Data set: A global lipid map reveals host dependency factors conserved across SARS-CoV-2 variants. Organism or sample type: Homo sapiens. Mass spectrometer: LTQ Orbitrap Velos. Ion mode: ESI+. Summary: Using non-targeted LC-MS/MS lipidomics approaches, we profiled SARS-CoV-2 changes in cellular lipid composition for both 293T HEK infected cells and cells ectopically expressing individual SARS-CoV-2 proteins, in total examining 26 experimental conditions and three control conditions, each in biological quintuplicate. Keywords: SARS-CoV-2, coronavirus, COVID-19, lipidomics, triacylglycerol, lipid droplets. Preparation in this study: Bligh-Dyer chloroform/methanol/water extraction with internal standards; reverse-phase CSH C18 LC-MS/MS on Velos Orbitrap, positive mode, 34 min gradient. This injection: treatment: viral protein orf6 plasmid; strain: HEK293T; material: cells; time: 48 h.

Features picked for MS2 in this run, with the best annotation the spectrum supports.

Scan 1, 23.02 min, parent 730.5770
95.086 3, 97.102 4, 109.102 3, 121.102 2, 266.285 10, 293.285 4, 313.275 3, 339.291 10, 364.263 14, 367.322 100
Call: Ion formula C41H81NO7P+; adduct and structure open. Likely class: Glycerophospholipids.
Peaks:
266.285: C18H36N+
339.291: C21H39O3+
364.263: C18H39NO4P+
367.322: C23H43O3+

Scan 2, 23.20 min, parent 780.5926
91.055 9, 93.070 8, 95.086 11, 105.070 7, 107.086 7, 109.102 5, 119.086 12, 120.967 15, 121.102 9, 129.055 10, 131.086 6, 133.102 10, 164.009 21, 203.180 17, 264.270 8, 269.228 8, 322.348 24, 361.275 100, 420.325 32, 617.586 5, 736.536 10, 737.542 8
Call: Ion formula C45H83NO7P+; adduct and structure open. Likely class: Glycerophospholipids.
Peaks:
91.055: C7H7+
93.070: C7H9+
95.086: C7H11+
105.070: C8H9+
107.086: C8H11+
109.102: C8H13+
119.086: C9H11+
121.102: C9H13+
129.055: C6H9O3+
131.086: C10H11+
133.102: C10H13+
203.180: C15H23+
264.270: C18H34N+
269.228: C20H29+
322.348: C22H44N+
361.275: C23H37O3+
420.325: C22H47NO4P+

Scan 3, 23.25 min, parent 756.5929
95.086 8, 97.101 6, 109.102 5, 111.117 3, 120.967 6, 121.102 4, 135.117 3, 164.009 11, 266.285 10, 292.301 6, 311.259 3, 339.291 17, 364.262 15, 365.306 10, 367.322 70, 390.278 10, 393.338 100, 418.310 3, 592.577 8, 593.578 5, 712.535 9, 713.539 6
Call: Ion formula C43H83NO7P+; adduct and structure open. Likely class: Glycerophospholipids.
Peaks:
95.086: C7H11+
97.101: C7H13+
109.102: C8H13+
266.285: C18H36N+
292.301: C20H38N+
339.291: C21H39O3+
364.262: C18H39NO4P+
365.306: C23H41O3+
367.322: C23H43O3+
390.278: C20H41NO4P+
393.338: C25H45O3+

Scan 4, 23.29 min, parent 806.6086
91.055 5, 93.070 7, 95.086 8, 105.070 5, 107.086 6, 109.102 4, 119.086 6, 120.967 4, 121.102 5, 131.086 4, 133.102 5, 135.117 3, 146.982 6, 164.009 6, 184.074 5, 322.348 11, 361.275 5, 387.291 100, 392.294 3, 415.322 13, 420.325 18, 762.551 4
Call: Ion formula C47H85NO7P+; adduct and structure open. Likely class: Glycerophospholipids.
Peaks:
91.055: C7H7+
93.070: C7H9+
95.086: C7H11+
105.070: C8H9+
107.086: C8H11+
109.102: C8H13+
119.086: C9H11+
121.102: C9H13+
131.086: C10H11+
133.102: C10H13+
184.074: C5H15NO4P+
322.348: C22H44N+
361.275: C23H37O3+
387.291: C25H39O3+
415.322: C27H43O3+
420.325: C22H47NO4P+

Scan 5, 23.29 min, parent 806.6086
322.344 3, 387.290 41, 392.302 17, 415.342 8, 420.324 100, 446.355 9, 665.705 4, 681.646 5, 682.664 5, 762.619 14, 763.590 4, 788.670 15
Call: Ion formula C47H85NO7P+; adduct and structure open. Likely class: Glycerophospholipids.
Peaks:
387.290: C25H39O3+
420.324: C22H47NO4P+
762.619: C46H85NO5P+

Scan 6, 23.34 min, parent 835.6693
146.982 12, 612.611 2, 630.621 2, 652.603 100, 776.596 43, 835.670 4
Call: [M+Na]+ of SM 42:2;O2, C47H93N2O6P.
Peaks:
146.982: C2H5NaO4P+
776.596: C44H84NNaO6P+
835.670: precursor

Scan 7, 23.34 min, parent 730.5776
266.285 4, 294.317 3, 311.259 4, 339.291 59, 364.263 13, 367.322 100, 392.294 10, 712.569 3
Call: Ion formula C41H81NO7P+; adduct and structure open. Likely class: Glycerophospholipids.
Peaks:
266.285: C18H36N+
339.291: C21H39O3+
364.263: C18H39NO4P+
367.322: C23H43O3+
392.294: C20H43NO4P+

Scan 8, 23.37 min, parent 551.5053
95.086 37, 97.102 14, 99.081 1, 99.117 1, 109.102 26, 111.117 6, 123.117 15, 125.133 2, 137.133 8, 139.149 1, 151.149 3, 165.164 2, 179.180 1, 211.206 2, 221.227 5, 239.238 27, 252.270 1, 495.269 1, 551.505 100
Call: Ion formula C35H67O4+; adduct and structure open. Likely class: Glycerolipids.
Peaks:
95.086: C7H11+
97.102: C7H13+
109.102: C8H13+
111.117: C8H15+
123.117: C9H15+
125.133: C9H17+
137.133: C10H17+
151.149: C11H19+
165.164: C12H21+
211.206: C14H27O+
221.227: C16H29+
239.238: C16H31O+
551.505: precursor

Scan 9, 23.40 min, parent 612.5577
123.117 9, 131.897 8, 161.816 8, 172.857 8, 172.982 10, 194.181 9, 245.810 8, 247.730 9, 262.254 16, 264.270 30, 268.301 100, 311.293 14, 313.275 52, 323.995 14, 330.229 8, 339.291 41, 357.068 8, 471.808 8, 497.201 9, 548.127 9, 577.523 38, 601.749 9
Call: Ion formula C37H74NO5+; adduct and structure open. Likely class: Glycerolipids.
Peaks:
123.117: C9H15+
262.254: C18H32N+
264.270: C18H34N+
268.301: C18H38N+
313.275: C19H37O3+
330.229: C17H32NO5+
339.291: C21H39O3+
577.523: C37H69O4+

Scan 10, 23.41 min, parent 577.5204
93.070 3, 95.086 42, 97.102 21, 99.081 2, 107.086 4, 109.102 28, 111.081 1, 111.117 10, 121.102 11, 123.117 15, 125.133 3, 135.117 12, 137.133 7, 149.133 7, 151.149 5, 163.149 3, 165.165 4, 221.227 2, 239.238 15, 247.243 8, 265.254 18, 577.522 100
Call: Ion formula C37H69O4+; adduct and structure open. Likely class: Glycerolipids.
Peaks:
93.070: C7H9+
95.086: C7H11+
97.102: C7H13+
107.086: C8H11+
109.102: C8H13+
111.117: C8H15+
121.102: C9H13+
123.117: C9H15+
125.133: C9H17+
135.117: C10H15+
137.133: C10H17+
149.133: C11H17+
151.149: C11H19+
163.149: C12H19+
165.165: C12H21+
221.227: C16H29+
239.238: C16H31O+
247.243: C18H31+
265.254: C18H33O+
577.522: precursor

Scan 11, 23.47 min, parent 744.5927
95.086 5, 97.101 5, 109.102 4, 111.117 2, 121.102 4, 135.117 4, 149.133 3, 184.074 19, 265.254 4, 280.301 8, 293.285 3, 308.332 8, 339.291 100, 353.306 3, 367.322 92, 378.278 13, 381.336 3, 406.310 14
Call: Ion C42H83NO7P+, likely [M+H]+ of C42H82NO7P; structure open. Likely class: Glycerophospholipids.
Peaks:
95.086: C7H11+
97.101: C7H13+
109.102: C8H13+
121.102: C9H13+
135.117: C10H15+
184.074: C5H15NO4P+
280.301: C19H38N+
308.332: C21H42N+
339.291: C21H39O3+
367.322: C23H43O3+
378.278: C19H41NO4P+
406.310: C21H45NO4P+

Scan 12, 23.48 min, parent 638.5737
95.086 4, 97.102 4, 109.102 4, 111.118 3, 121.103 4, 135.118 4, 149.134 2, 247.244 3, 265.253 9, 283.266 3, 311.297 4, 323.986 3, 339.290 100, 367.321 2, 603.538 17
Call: Level 3: DG 18:1_18:1 | C39H72O5 | [M+NH4]+. Chain lengths come from the fragments; sn-positions and double-bond positions are open.
Peaks:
95.086: C7H11+
97.102: C7H13+
265.253: C18H33O+
339.290: C21H39O3+
603.538: C39H71O4+

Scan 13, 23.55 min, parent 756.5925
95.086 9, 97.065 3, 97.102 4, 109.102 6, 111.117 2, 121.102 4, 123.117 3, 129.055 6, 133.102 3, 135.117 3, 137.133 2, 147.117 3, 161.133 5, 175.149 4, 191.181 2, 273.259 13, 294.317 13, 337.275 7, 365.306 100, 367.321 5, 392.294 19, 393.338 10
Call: Ion formula C43H83NO7P+; adduct and structure open. Likely class: Glycerophospholipids.
Peaks:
95.086: C7H11+
109.102: C8H13+
129.055: C6H9O3+
161.133: C12H17+
273.259: C20H33+
294.317: C20H40N+
337.275: C21H37O3+
365.306: C23H41O3+
367.321: C23H43O3+
392.294: C20H43NO4P+
393.338: C25H45O3+

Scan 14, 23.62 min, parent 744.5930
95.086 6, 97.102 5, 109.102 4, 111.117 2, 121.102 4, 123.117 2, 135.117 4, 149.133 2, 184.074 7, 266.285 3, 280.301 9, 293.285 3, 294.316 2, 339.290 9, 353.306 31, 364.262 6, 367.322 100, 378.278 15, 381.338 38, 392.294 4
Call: Ion C42H83NO7P+, likely [M+H]+ of C42H82NO7P; structure open. Likely class: Glycerophospholipids.
Peaks:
95.086: C7H11+
97.102: C7H13+
109.102: C8H13+
184.074: C5H15NO4P+
280.301: C19H38N+
339.290: C21H39O3+
353.306: C22H41O3+
364.262: C18H39NO4P+
367.322: C23H43O3+
378.278: C19H41NO4P+
381.338: C24H45O3+

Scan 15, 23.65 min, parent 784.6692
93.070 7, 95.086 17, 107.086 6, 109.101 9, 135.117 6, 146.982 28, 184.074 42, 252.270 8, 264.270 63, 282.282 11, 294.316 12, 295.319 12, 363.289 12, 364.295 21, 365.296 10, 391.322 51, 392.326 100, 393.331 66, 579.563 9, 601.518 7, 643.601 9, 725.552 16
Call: Head-group and chain ions give hexosylceramide: HexCer 18:1;O2/22:0, C46H89NO8, [M+H]+.
Peaks:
93.070: C7H9+
95.086: C7H11+
107.086: C8H11+
109.101: C8H13+
135.117: C10H15+
252.270: C17H34N+
264.270: C18H34N+
294.316: C20H40N+
391.322: C25H43O3+

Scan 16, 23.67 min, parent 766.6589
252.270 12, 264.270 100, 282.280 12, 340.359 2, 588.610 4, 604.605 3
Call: Ion formula C46H88NO7+; adduct and structure open. Likely class: Sphingolipids.
Peaks:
252.270: C17H34N+
264.270: C18H34N+
282.280: C18H36NO+
588.610: C40H78NO+

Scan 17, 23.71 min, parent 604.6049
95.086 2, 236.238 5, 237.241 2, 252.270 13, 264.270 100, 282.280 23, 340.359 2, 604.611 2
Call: [M+H-H2O]+ of Cer 18:1;O2/22:0, C40H79NO3 (rule-based lipid annotation).
Peaks:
236.238: C16H30N+
252.270: C17H34N+
264.270: C18H34N+
282.280: C18H36NO+
604.611: precursor

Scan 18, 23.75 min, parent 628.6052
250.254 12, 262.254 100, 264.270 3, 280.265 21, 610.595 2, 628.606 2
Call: Ion formula C42H78NO2+; adduct and structure open.
Peaks:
250.254: C17H32N+
262.254: C18H32N+
280.265: C18H34NO+
628.606: precursor

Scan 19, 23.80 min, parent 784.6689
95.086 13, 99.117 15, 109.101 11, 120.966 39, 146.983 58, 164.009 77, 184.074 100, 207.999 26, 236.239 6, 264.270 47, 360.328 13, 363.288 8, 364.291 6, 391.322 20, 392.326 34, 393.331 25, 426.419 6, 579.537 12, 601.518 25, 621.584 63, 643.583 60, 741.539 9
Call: Level 3: HexCer 18:1;O2/22:0 | C46H89NO8 | [M+H]+.
Peaks:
95.086: C7H11+
99.117: C7H15+
109.101: C8H13+
236.239: C16H30N+
264.270: C18H34N+
360.328: C24H42NO+
391.322: C25H43O3+
579.537: C37H71O4+
621.584: C40H77O4+

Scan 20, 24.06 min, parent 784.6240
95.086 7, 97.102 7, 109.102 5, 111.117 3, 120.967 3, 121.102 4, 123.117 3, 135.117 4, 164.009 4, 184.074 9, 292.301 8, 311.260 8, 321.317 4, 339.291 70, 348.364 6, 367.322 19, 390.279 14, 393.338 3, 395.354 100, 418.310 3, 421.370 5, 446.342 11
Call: [M+H]+ of PE O-40:3, C45H86NO7P.
Peaks:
95.086: C7H11+
97.102: C7H13+
109.102: C8H13+
135.117: C10H15+
184.074: C5H15NO4P+
292.301: C20H38N+
311.260: C19H35O3+
321.317: C22H41O+
339.291: C21H39O3+
348.364: C24H46N+
367.322: C23H43O3+
390.279: C20H41NO4P+
395.354: C25H47O3+
421.370: C27H49O3+
446.342: C24H49NO4P+

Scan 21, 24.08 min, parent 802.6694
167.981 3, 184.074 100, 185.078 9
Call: ether phosphatidylcholine; PC O-38:1; C46H92NO7P; [M+H]+.
Peaks:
184.074: C5H15NO4P+

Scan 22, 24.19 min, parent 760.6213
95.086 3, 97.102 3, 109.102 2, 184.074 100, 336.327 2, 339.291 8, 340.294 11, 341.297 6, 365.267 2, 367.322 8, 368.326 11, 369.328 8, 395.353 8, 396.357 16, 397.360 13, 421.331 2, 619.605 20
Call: Ion formula C43H87NO7P+; adduct and structure open. Likely class: Glycerophospholipids.
Peaks:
184.074: C5H15NO4P+
339.291: C21H39O3+
367.322: C23H43O3+
395.353: C25H47O3+
619.605: C41H79O3+

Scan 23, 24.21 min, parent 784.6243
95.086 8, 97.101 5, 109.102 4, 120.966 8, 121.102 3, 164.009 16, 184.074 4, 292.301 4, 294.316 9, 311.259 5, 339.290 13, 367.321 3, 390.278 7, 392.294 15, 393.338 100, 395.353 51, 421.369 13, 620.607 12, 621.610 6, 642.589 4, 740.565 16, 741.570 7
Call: Ion C45H87NO7P+, likely [M+H]+ of C45H86NO7P; structure open. Likely class: Glycerophospholipids.
Peaks:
95.086: C7H11+
97.101: C7H13+
109.102: C8H13+
294.316: C20H40N+
311.259: C19H35O3+
339.290: C21H39O3+
390.278: C20H41NO4P+
392.294: C20H43NO4P+
393.338: C25H45O3+
395.353: C25H47O3+
421.369: C27H49O3+

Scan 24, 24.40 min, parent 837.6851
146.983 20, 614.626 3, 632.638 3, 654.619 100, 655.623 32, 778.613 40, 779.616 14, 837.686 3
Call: Ion C47H95N2NaO6P+, likely [M+Na]+ of C47H95N2O6P; structure open. Likely class: Sphingolipids.
Peaks:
146.983: C2H5NaO4P+
778.613: C44H86NNaO6P+
837.686: precursor

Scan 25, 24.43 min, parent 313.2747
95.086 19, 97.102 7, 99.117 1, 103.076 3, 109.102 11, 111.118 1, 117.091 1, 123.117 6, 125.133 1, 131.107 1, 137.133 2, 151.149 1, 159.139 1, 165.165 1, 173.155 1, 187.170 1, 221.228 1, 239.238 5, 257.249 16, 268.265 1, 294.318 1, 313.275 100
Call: Ion formula C19H37O3+; adduct and structure open. Likely class: Glycerolipids. May be an in-source fragment.
Peaks:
95.086: C7H11+
97.102: C7H13+
99.117: C7H15+
103.076: C5H11O2+
109.102: C8H13+
111.118: C8H15+
117.091: C6H13O2+
123.117: C9H15+
125.133: C9H17+
137.133: C10H17+
165.165: C12H21+
187.170: C11H23O2+
221.228: C16H29+
239.238: C16H31O+
257.249: C16H33O2+
313.275: precursor
